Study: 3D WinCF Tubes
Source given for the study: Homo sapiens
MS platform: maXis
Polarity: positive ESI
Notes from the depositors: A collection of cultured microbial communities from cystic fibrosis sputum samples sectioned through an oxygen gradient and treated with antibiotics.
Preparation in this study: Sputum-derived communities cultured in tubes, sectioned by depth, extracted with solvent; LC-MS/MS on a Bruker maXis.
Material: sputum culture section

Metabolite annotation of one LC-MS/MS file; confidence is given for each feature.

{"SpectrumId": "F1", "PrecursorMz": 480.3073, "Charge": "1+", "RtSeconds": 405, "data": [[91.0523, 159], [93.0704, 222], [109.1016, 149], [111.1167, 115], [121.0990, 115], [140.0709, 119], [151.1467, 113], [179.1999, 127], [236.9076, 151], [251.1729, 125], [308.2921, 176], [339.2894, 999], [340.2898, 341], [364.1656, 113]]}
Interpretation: Composition C23H47NO7P+; not identified further. Likely class: Glycerophospholipids.
Fragment ions: 339.2894 C21H39O3+; 308.2921 C20H38NO+; 151.1467 C11H19+; 140.0709 C7H10NO2+; 111.1167 C8H15+; 109.1016 C8H13+; 93.0704 C7H9+

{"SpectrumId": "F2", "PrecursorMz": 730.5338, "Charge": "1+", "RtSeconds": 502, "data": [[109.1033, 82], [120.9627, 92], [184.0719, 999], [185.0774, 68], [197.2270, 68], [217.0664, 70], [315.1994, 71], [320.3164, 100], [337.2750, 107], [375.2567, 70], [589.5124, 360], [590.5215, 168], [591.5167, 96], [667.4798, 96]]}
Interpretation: Best ion formula, uncertain: C40H77NO8P+. Likely class: Glycerophospholipids.
Fragment ions: 590.5215 C34H73NO4P+; 197.2270 C14H29+

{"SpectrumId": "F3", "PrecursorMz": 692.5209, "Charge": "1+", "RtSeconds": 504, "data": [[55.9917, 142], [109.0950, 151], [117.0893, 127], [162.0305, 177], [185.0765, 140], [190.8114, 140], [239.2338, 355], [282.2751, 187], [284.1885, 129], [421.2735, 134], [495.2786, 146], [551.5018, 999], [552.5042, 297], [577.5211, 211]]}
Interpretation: Lipid: PE 32:0 (C37H74NO8P, [M+H]+).
Fragment ions: 551.5018 C35H67O4+; 421.2735 C21H42O6P+; 162.0305 C5H9NO3P+; 117.0893 C6H13O2+

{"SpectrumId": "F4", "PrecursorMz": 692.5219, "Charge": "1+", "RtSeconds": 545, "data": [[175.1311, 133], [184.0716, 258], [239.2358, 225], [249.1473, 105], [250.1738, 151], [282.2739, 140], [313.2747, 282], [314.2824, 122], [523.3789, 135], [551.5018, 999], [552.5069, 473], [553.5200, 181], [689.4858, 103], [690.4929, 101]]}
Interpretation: Composition C37H75NO8P+; not identified further. Likely class: Glycerophospholipids.
Fragment ions: 553.5200 C35H69O4+; 551.5018 C35H67O4+; 314.2824 C22H36N+; 249.1473 C15H21O3+; 239.2358 C16H31O+; 175.1311 C9H19O3+

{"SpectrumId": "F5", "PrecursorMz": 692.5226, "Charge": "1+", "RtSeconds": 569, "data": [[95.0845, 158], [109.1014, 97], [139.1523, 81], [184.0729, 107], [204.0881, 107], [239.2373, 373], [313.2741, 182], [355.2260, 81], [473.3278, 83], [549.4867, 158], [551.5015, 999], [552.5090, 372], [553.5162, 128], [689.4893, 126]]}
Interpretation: Composition C37H75NO8P+; not identified further. Likely class: Glycerophospholipids.
Fragment ions: 553.5162 C35H69O4+; 551.5015 C35H67O4+; 549.4867 C35H65O4+; 313.2741 C19H37O3+; 239.2373 C16H31O+; 109.1014 C8H13+; 95.0845 C7H11+
